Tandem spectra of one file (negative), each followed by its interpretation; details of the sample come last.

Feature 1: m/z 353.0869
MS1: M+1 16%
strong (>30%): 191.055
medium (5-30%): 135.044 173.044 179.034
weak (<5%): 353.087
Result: Ion formula C16H17O9-; adduct and structure open. Class: Organooxygen compounds. Retention 8.2 min. Energy setting: 30.
Peak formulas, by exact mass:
353.087 C16H17O9- (precursor)
191.055 C7H11O6-
179.034 C9H7O4-
173.044 C7H9O5-
135.044 C8H7O2-

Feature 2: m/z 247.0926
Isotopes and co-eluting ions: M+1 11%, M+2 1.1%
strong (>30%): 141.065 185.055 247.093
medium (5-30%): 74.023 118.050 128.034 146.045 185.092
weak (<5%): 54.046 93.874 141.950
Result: Neutral formula C9H16N2O6 ([M-H]-); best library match Glu-Thr, SMILES CC(O)C(NC(=O)C(N)CCC(=O)O)C(=O)O. Compound class: Organic acids and derivatives / Carboxylic acids and derivatives. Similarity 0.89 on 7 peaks. Retention 9.2 min. Energy setting: 30.
Peak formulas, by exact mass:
247.093 C9H15N2O6- (precursor)
185.092 C8H13N2O3- loss of CH2O3
185.055 C7H9N2O4- loss of C2H6O2
146.045 C5H8NO4-
141.065 C6H9N2O2-
128.034 C5H6NO3-
118.050 C4H8NO3-
74.023 C2H4NO2- glycinate

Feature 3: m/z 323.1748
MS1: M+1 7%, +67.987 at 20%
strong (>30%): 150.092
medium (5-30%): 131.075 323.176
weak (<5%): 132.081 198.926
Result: Unknown. Retention 8.8 min. Energy setting: 30.

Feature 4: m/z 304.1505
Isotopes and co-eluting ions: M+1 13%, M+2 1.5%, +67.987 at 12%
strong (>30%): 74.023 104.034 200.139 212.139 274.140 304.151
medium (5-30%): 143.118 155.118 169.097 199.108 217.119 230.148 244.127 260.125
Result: Ion formula C12H22N3O6-; adduct and structure open. Class: Polypeptides. Retention 8.3 min. Energy setting: 30.
Peak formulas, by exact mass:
304.151 C12H22N3O6- (precursor)
274.140 C11H20N3O5- loss of CH2O
244.127 C10H18N3O4- loss of C2H4O2
230.148 C10H20N3O3- loss of C2H2O3
217.119 C9H17N2O4- loss of C3H5NO2
212.139 C10H18N3O2- loss of C2H4O4
200.139 C9H18N3O2-
199.108 C9H15N2O3-
169.097 C8H13N2O2-
155.118 C8H15N2O-
143.118 C7H15N2O-
104.034 C3H6NO3-
74.023 C2H4NO2-

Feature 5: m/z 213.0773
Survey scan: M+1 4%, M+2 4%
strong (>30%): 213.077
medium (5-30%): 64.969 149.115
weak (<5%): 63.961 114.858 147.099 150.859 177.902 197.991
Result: Unassigned. Retention 9.4 min. Energy setting: 30.

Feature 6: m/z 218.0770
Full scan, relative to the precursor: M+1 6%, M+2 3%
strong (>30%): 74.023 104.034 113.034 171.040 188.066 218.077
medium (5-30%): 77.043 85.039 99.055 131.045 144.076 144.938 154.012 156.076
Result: Ion C7H12N3O5-, likely [M-H]- of C7H13N3O5; structure open. Retention 9.6 min. Energy setting: 30.
Peak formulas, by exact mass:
218.077 C7H12N3O5- (precursor)
188.066 C6H10N3O4- loss of CH2O
171.040 C6H7N2O4- loss of CH5NO
156.076 C6H10N3O2- loss of CH2O3
154.012 C6H4NO4- loss of CH8N2O
144.076 C5H10N3O2- loss of C2H2O3
131.045 C4H7N2O3- loss of C3H5NO2
113.034 C4H5N2O2-
104.034 C3H6NO3-
99.055 C4H7N2O-
85.039 C3H5N2O-
74.023 C2H4NO2-
Structure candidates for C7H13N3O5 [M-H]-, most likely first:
0.35 Gly-Gly-Ser, NCC(=O)NCC(=O)NC(CO)C(=O)O
0.05 Asparaginyl-Serine, NC(=O)CC(N)C(=O)NC(CO)C(=O)O
0.60 none of these

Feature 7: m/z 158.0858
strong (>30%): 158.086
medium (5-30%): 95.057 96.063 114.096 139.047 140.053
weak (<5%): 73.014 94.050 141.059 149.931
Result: Unassigned. Retention 9.6 min. Energy setting: 30.

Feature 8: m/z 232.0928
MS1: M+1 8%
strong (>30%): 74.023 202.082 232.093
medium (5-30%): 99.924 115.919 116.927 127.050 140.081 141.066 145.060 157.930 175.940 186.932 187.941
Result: Ion C8H14N3O5-, likely [M-H]- of C8H15N3O5; structure open. Class: Carboxylic acids and derivatives. Retention 9.5 min. Energy setting: 30.
Peak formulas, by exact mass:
232.093 C8H14N3O5- (precursor)
202.082 C7H12N3O4- loss of CH2O
145.060 C5H9N2O3- loss of C3H5NO2
141.066 C6H9N2O2- loss of C2H5NO3
140.081 C6H10N3O- loss of C2H4O4
127.050 C5H7N2O2-
74.023 C2H4NO2-
Structure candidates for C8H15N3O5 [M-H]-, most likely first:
0.28 Glutaminyl-serine, NC(=O)CCC(N)C(=O)NC(CO)C(=O)O
0.72 none of these

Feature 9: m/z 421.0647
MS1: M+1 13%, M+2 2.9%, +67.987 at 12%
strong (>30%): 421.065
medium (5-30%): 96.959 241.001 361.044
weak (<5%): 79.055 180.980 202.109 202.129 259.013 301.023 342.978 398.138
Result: Ion formula C12H21O14S-; adduct and structure open. Retention 9.3 min. Energy setting: 30.
Peak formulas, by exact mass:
421.065 C12H21O14S- (precursor)
361.044 C10H17O12S- loss of C2H4O2
301.023 C8H13O10S-
259.013 C6H11O9S-
241.001 C6H9O8S-
180.980 C4H5O6S-
96.959 HO4S-
79.055 C6H7-

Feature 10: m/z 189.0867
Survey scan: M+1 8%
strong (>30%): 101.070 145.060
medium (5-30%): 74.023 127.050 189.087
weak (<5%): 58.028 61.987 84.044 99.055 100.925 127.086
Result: Ion formula C7H13N2O4-; adduct and structure open. Class: Carboxylic acids and derivatives. Retention 8.8 min. Energy setting: 30.
Peak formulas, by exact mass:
189.087 C7H13N2O4- (precursor)
145.060 C5H9N2O3- loss of C2H4O
127.050 C5H7N2O2- loss of C2H6O2
101.070 C4H9N2O- loss of C3H4O3
99.055 C4H7N2O- loss of C3H6O3
74.023 C2H4NO2-

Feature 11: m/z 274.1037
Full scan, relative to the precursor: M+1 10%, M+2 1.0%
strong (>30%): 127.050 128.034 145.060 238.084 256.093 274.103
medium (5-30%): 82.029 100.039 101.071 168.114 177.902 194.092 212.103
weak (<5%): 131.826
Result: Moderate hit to gamma-Glutamylglutamine, NC(=O)CCC(NC(=O)CCC(N)C(=O)O)C(=O)O; C10H17N3O6 as [M-H]-. The formula is firmer than the structure. The isomer Glu-Gln (NC(=O)CCC(NC(=O)C(N)CCC(=O)O)C(=O)O) fits about as well. Class: Organic acids and derivatives > Carboxylic acids and derivatives. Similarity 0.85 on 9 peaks. Retention 9.5 min. Energy setting: 30.
Peak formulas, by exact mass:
274.103 C10H16N3O6- (precursor)
256.093 C10H14N3O5- loss of H2O
212.103 C9H14N3O3- loss of CH2O3
194.092 C9H12N3O2- loss of CH4O4
145.060 C5H9N2O3-
128.034 C5H6NO3-
127.050 C5H7N2O2-
101.071 C4H9N2O-
82.029 C4H4NO-

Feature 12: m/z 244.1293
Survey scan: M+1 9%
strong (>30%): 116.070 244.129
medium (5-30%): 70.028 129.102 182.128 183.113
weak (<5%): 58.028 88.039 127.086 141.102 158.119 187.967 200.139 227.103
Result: Ion C10H18N3O4-, likely [M-H]- of C10H19N3O4; structure open. Class: Carboxylic acids and derivatives. Retention 8.2 min. Energy setting: 30.
Peak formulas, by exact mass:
244.129 C10H18N3O4- (precursor)
227.103 C10H15N2O4- loss of NH3
200.139 C9H18N3O2- loss of CO2
183.113 C9H15N2O2- loss of CH3NO2
182.128 C9H16N3O- loss of CH2O3
141.102 C7H13N2O-
129.102 C6H13N2O-
127.086 C6H11N2O-
116.070 C5H10NO2-
88.039 C3H6NO2-
70.028 C3H4NO-
58.028 C2H4NO-
Structure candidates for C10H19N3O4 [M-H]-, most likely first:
0.49 Glutaminyl-Valine, CC(C)C(NC(=O)C(N)CCC(N)=O)C(=O)O
0.51 none of these

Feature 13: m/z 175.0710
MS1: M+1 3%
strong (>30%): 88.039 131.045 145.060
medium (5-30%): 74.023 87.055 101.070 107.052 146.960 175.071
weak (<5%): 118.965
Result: Ion C6H11N2O4-, likely [M-H]- of C6H12N2O4; structure open. Class: Carboxylic acids and derivatives. Retention 8.9 min. Energy setting: 30.
Peak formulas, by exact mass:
175.071 C6H11N2O4- (precursor)
145.060 C5H9N2O3- loss of CH2O
131.045 C4H7N2O3- loss of C2H4O
101.070 C4H9N2O- loss of C2H2O3
88.039 C3H6NO2- loss of C3H5NO2
87.055 C3H7N2O- loss of C3H4O3
74.023 C2H4NO2-
Structure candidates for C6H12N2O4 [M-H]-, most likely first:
0.43 H-Thr-Gly-OH, CC(O)C(N)C(=O)NCC(=O)O
0.07 H-ser-ala-oh, CC(NC(=O)C(N)CO)C(=O)O
0.06 Glycyl-dl-threonine, CC(O)C(NC(=O)CN)C(=O)O
0.44 none of these

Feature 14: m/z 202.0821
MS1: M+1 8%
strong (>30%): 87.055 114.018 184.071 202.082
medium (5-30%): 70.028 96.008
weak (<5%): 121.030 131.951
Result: Ion formula C7H12N3O4-; adduct and structure open. Class: Carboxylic acids and derivatives. Retention 9.3 min. Energy setting: 30.
Peak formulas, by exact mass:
202.082 C7H12N3O4- (precursor)
184.071 C7H10N3O3- loss of H2O
114.018 C4H4NO3- loss of C3H8N2O
96.008 C4H2NO2-
87.055 C3H7N2O-
70.028 C3H4NO-

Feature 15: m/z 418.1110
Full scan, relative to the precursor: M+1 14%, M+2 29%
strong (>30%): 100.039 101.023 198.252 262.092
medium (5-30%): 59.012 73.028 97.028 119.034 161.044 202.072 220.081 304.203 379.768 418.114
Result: Ion C14H25ClNO11-, likely [M+Cl]- of C14H25NO11; structure open. Class: Organooxygen compounds. Retention 8.8 min. Energy setting: 30.
Peak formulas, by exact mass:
262.092 C10H16NO7-
220.081 C8H14NO6-
202.072 C8H12NO5-
161.044 C6H9O5-
119.034 C4H7O4-
101.023 C4H5O3-
100.039 C4H6NO2-
97.028 C5H5O2-
73.028 C3H5O2-
59.012 C2H3O2-
Structure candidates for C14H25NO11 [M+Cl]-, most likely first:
0.20 beta-GalNAc-(1->4)-Gal, CC(=O)NC1C(OC2C(CO)OC(O)C(O)C2O)OC(CO)C(O)C1O
0.16 beta-GlcpNAc-(1->6)-Galp, CC(=O)NC1C(OCC2OC(O)C(O)C(O)C2O)OC(CO)C(O)C1O
0.06 beta-GalpNAc-(1->2)-Galp, CC(=O)NC1C(OC2C(O)OC(CO)C(O)C2O)OC(CO)C(O)C1O
0.03 CC(=O)NC1C(OC(C(O)CO)C(O)C(O)C=O)OC(CO)C(O)C1O
0.55 none of these

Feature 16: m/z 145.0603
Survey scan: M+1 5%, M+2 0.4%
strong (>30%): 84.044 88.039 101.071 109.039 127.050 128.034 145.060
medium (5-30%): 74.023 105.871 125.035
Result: [M-H]-, C5H10N2O3, N=C(O)CCC(N)C(=O)O, Glutamine [level 2] The spectrum does not separate it from Ala-gly (CC(N)C(=O)NCC(=O)O). Belongs to Organic acids and derivatives > Carboxylic acids and derivatives. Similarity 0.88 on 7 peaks. May be an in-source fragment of scan 10. Retention 8.7 min. Energy setting: 30.
Peak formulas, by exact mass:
145.060 C5H9N2O3- (precursor)
128.034 C5H6NO3- loss of NH3
127.050 C5H7N2O2- loss of H2O
109.039 C5H5N2O- loss of 2 H2O
101.071 C4H9N2O- loss of CO2
84.044 C4H6NO- loss of CH3NO2
74.023 C2H4NO2- loss of C3H5NO

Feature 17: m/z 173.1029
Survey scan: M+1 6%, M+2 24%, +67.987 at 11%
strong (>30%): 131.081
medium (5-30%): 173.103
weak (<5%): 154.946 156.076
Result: [M-H]- of C6H14N4O2: Arginine, NC(N)=NCCCC(N)C(=O)O. Class: Carboxylic acids and derivatives. Retention 9.6 min. Energy setting: 30.
Peak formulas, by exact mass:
173.103 C6H13N4O2- (precursor)
156.076 C6H10N3O2- loss of NH3
131.081 C5H11N2O2- loss of CH2N2
Structure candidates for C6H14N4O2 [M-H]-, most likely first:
0.92 Arginine, NC(N)=NCCCC(N)C(=O)O
0.08 none of these

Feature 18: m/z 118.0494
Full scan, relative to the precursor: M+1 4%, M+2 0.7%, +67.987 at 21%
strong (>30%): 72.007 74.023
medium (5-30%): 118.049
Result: [M-H]- of C4H9NO3: threonine, CC(O)C(N)C(=O)O. Class: Carboxylic acids and derivatives. Retention 8.4 min. Energy setting: 30.
Peak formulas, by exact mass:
118.049 C4H8NO3- (precursor)
74.023 C2H4NO2- glycinate
72.007 C2H2NO2- loss of C2H6O
Structure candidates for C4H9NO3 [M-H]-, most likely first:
0.93 threonine, CC(O)C(N)C(=O)O
0.07 none of these

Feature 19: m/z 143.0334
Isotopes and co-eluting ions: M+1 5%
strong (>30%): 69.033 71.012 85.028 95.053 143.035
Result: Ion formula C6H7O4-; adduct and structure open. Retention 8.0 min. Energy setting: 30.
Peak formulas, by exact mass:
143.035 C6H7O4- (precursor)
85.028 C4H5O2- loss of C2H2O2
71.012 C3H3O2- loss of C3H4O2
69.033 C4H5O- loss of C2H2O3

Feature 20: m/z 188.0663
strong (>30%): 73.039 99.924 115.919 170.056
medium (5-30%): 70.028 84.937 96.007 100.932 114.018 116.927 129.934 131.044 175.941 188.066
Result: Ion formula C6H10N3O4-; adduct and structure open. Class: Carboxylic acids and derivatives. May be an in-source fragment. Retention 9.5 min. Energy setting: 30.
Peak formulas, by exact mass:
188.066 C6H10N3O4- (precursor)
170.056 C6H8N3O3- loss of H2O
131.044 C4H7N2O3- loss of C2H3NO
114.018 C4H4NO3- loss of C2H6N2O
96.007 C4H2NO2- loss of C2H8N2O2
73.039 C2H5N2O-
70.028 C3H4NO-

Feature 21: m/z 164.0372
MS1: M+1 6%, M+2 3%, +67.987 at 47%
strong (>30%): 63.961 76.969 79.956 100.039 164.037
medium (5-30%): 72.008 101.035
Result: Level 2: Methionine sulfoxide | C5H11NO3S | [M-H]- | CS(=O)CCC(N)C(=O)O. Class: Organic acids and derivatives > Carboxylic acids and derivatives. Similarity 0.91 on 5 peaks. Retention 8.7 min. Energy setting: 30.
Peak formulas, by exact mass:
164.037 C5H10NO3S- (precursor)
100.039 C4H6NO2- loss of CH4OS
76.969 CHO2S- loss of C4H9NO
72.008 C2H2NO2- loss of C3H8OS

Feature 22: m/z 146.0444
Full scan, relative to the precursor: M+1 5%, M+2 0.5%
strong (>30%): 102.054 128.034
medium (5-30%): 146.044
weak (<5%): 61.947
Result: Ion C5H8NO4-, likely [M-H]- of C5H9NO4; structure open. Retention 8.9 min. Energy setting: 30.
Peak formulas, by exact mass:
146.044 C5H8NO4- (precursor)
128.034 C5H6NO3- loss of H2O
102.054 C4H8NO2- loss of CO2
Structure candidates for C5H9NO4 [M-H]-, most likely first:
0.44 glutamic acid, NC(CCC(=O)O)C(=O)O
0.12 threo-beta-Methylaspartic acid, CC(C(=O)O)C(N)C(=O)O
0.06 3-Aminopentanedioic acid, NC(CC(=O)O)CC(=O)O
0.05 N-methyl-d-aspartic acid, CNC(CC(=O)O)C(=O)O
0.33 none of these

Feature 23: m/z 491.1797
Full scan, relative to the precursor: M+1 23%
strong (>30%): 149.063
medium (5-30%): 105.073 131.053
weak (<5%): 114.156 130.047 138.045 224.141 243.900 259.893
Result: Not annotated. Retention 9.0 min. Energy setting: 30.

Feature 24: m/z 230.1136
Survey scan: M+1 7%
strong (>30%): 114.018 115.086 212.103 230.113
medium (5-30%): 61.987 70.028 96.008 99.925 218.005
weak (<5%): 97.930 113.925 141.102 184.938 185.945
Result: Ion formula C9H16N3O4-; adduct and structure open. Class: Carboxylic acids and derivatives. Retention 8.7 min. Energy setting: 30.
Peak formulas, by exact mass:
230.113 C9H16N3O4- (precursor)
212.103 C9H14N3O3- loss of H2O
115.086 C5H11N2O-
114.018 C4H4NO3-
96.008 C4H2NO2-
70.028 C3H4NO-

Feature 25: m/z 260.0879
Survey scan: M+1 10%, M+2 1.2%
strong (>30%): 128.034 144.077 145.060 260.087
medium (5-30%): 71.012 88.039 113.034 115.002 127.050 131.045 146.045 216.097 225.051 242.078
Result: Ion formula C9H14N3O6-; adduct and structure open. Retention 9.4 min. Energy setting: 30.
Peak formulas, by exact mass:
260.087 C9H14N3O6- (precursor)
242.078 C9H12N3O5- loss of H2O
225.051 C9H9N2O5- loss of H2O + NH3
216.097 C8H14N3O4- loss of CO2
146.045 C5H8NO4-
145.060 C5H9N2O3-
144.077 C5H10N3O2-
131.045 C4H7N2O3-
128.034 C5H6NO3-
127.050 C5H7N2O2-
115.002 C4H3O4-
113.034 C4H5N2O2-
88.039 C3H6NO2-
71.012 C3H3O2-

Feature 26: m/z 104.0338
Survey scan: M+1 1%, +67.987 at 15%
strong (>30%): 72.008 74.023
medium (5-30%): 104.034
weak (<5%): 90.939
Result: Ion C3H6NO3-, likely [M-H]- of C3H7NO3; structure open. Retention 8.8 min. Energy setting: 30.
Peak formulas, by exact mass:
104.034 C3H6NO3- (precursor)
74.023 C2H4NO2- loss of CH2O
72.008 C2H2NO2- loss of CH4O
Structure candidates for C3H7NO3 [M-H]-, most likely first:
0.44 SERINE, NC(CO)C(=O)O
0.10 2,3-dihydroxypropanamide, NC(=O)C(O)CO
0.46 none of these

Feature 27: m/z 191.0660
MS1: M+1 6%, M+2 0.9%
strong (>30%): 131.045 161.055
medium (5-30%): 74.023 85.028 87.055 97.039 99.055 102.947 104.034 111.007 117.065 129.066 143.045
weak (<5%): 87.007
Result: Ion formula C6H11N2O5-; adduct and structure open. Class: Carboxylic acids and derivatives. Retention 9.5 min. Energy setting: 30.
Peak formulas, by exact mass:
161.055 C5H9N2O4- loss of CH2O
143.045 C5H7N2O3- loss of CH4O2
131.045 C4H7N2O3- loss of C2H4O2
129.066 C5H9N2O2- loss of CH2O3
117.065 C4H9N2O2- loss of C2H2O3
111.007 C5H3O3- loss of CH8N2O2
104.034 C3H6NO3- loss of C3H5NO2
99.055 C4H7N2O- loss of C2H4O4
97.039 C4H5N2O- loss of C2H6O4
87.055 C3H7N2O-
87.007 C3H3O3-
85.028 C4H5O2-
74.023 C2H4NO2-

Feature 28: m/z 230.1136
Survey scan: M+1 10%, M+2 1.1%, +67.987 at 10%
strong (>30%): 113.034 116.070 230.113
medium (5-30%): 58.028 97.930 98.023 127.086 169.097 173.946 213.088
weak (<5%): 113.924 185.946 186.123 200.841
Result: Ion formula C9H16N3O4-; adduct and structure open. Class: Carboxylic acids and derivatives. Retention 8.2 min. Energy setting: 30.
Peak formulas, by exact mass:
230.113 C9H16N3O4- (precursor)
213.088 C9H13N2O4- loss of NH3
169.097 C8H13N2O2- loss of CH3NO2
127.086 C6H11N2O-
116.070 C5H10NO2-
113.034 C4H5N2O2-
98.023 C4H4NO2-
58.028 C2H4NO-

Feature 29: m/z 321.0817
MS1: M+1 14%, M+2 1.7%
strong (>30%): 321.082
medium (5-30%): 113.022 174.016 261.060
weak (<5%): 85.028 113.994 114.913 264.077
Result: Ion formula C12H17O10-; adduct and structure open. Retention 8.5 min. Energy setting: 30.
Peak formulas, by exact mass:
321.082 C12H17O10- (precursor)
261.060 C10H13O8- loss of C2H4O2
113.022 C5H5O3-
85.028 C4H5O2-

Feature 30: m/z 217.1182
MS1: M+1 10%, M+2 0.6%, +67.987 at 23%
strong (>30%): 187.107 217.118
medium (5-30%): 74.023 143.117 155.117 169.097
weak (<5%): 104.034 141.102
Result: Ion C9H17N2O4-, likely [M-H]- of C9H18N2O4; structure open. Class: Carboxylic acids and derivatives. Retention 8.1 min. Energy setting: 30.
Peak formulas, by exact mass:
217.118 C9H17N2O4- (precursor)
187.107 C8H15N2O3- loss of CH2O
169.097 C8H13N2O2- loss of CH4O2
155.117 C8H15N2O- loss of CH2O3
143.117 C7H15N2O- loss of C2H2O3
74.023 C2H4NO2-
Structure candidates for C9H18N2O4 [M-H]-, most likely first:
0.16 Leu-Ser, CC(C)CC(N)C(=O)NC(CO)C(=O)O
0.11 isoleucylserine, CCC(C)C(N)C(=O)NC(CO)C(=O)O
0.73 none of these

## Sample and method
Species: Homo sapiens
Instrument: Thermo Q Exactive Plus Orbitrap
Time: time point 19
Method: HILIC, negative mode
Material: jejunum lumen supernatant
Sample metadata: factor: Time point 19
Dataset: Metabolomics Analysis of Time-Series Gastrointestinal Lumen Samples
